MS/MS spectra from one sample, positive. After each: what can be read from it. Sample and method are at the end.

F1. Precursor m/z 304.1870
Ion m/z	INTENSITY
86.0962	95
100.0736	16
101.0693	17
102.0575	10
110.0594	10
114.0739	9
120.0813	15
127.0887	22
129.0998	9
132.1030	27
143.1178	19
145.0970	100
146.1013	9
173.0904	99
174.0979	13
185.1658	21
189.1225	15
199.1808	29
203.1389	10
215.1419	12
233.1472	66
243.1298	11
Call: C13H26N3O5+; most likely C13H25N3O5 as [M+H]+. No structure assigned. Confidence 0.98. Elutes at 1.0 min.
Peak assignments: m/z 86.0962 C5H12N+ | m/z 110.0594 C6H8NO+ | m/z 120.0813 C8H10N+ | m/z 143.1178 C7H15N2O+ | m/z 145.0970 C6H13N2O2+ | m/z 173.0904 C7H13N2O3+ | m/z 189.1225 C8H17N2O3+ | m/z 199.1808 C11H23N2O+ | m/z 203.1389 C9H19N2O3+ | m/z 215.1419 C13H17N3+• | m/z 233.1472 C10H21N2O4+

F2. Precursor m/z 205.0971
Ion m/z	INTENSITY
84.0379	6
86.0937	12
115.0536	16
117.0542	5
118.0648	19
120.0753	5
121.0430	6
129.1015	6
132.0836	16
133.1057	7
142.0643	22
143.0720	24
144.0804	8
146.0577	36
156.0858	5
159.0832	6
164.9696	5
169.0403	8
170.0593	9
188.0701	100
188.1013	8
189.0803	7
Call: The ion is C11H13N2O2+. Class: Indoles and derivatives. Confidence 1.00. Elutes at 1.0 min.
Possible structures for C11H12N2O2 [M+H]+ (probability): Tryptophan, NC(Cc1c[nH]c2ccccc12)C(=O)O (25%) | none of these (75%)
Peak assignments: m/z 115.0536 C9H7+ | m/z 118.0648 C8H8N+ | m/z 142.0643 C10H8N+ | m/z 143.0720 C10H9N+• | m/z 144.0804 C10H10N+ | m/z 170.0593 C11H8NO+ | m/z 188.0701 C11H10NO2+

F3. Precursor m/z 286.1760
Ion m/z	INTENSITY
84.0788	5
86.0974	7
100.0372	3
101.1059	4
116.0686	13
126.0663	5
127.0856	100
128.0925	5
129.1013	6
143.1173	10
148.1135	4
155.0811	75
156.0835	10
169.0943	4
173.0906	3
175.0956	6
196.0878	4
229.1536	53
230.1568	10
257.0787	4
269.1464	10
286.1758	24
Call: C13H24N3O4+; most likely C13H23N3O4 as [M+H]+. No structure assigned. Confidence 0.94. Elutes at 1.0 min.
Peak assignments: m/z 86.0974 C5H12N+ | m/z 101.1059 C5H13N2+ | m/z 126.0663 C5H8N3O+ | m/z 127.0856 C6H11N2O+ | m/z 129.1013 C6H13N2O+ | m/z 143.1173 C7H15N2O+ | m/z 155.0811 C7H11N2O2+ | m/z 175.0956 C8H15O4+ | m/z 229.1536 C11H21N2O3+ | m/z 286.1758 C13H24N3O4+ precursor

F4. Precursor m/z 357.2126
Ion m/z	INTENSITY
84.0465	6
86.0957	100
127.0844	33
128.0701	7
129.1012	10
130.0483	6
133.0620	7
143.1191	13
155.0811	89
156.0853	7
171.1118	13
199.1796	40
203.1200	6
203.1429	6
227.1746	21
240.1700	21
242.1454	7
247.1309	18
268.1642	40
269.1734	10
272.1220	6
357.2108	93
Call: C16H29N4O5+; most likely C16H28N4O5 as [M+H]+. No structure assigned. Class: Polypeptides. Confidence 0.95. Elutes at 1.0 min.
Possible structures for C16H28N4O5 [M+H]+ (probability): CC(C)CC(NC(=O)CNC(=O)C1CCCN1)C(=O)NC(C)C(=O)O (in silico) (12%) | CCC(C)C(NC(=O)CNC(=O)C1CCCN1)C(=O)NC(C)C(=O)O (in silico) (7%) | none of these (81%)
Peak assignments: m/z 86.0957 C5H12N+ | m/z 128.0701 C6H10NO2+ | m/z 129.1012 C6H13N2O+ | m/z 155.0811 C7H11N2O2+ | m/z 171.1118 C8H15N2O2+ | m/z 199.1796 C11H23N2O+ | m/z 203.1429 C14H19O+ | m/z 227.1746 C12H23N2O2+ | m/z 240.1700 C12H22N3O2+ | m/z 268.1642 C13H22N3O3+ | m/z 272.1220 C11H18N3O5+ | m/z 357.2108 C16H29N4O5+ precursor

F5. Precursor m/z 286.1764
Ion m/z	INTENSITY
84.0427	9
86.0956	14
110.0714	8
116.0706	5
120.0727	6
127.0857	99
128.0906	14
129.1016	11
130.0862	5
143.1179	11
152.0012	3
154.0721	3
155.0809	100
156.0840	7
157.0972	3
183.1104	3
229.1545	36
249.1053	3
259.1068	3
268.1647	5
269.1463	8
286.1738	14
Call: C13H24N3O4+; most likely C13H23N3O4 as [M+H]+. No structure assigned. Class: Polypeptides. Confidence 0.96. Elutes at 0.9 min.
Possible structures for C13H23N3O4 [M+H]+ (probability): Gly-Pro-Ile, CCC(C)C(NC(=O)C1CCCN1C(=O)CN)C(=O)O (15%) | Gly-Pro-Leu, CC(C)CC(NC(=O)C1CCCN1C(=O)CN)C(=O)O (13%) | none of these (72%)
Peak assignments: m/z 86.0956 C5H12N+ | m/z 110.0714 C5H8N3+ | m/z 116.0706 C5H10NO2+ | m/z 127.0857 C6H11N2O+ | m/z 129.1016 C6H13N2O+ | m/z 130.0862 C6H12NO2+ | m/z 143.1179 C7H15N2O+ | m/z 155.0809 C7H11N2O2+ | m/z 229.1545 C11H21N2O3+ | m/z 268.1647 C13H22N3O3+ | m/z 286.1738 C13H24N3O4+ precursor

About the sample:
Species named by the depositors: Homo sapiens
Acquired on: maXis
Study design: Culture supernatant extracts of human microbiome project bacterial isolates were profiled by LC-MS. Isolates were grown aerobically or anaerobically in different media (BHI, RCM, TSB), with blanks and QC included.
Extract: SPE, 100% methanol elution
Setting: aerobic
Material: culture supernatant
Method: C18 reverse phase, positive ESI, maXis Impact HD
Medium: brain heart infusion broth
Strain: Staphylococcus hominis SK119
Data set: HMP cultures full set
Tags: bacteria, cultures, gut
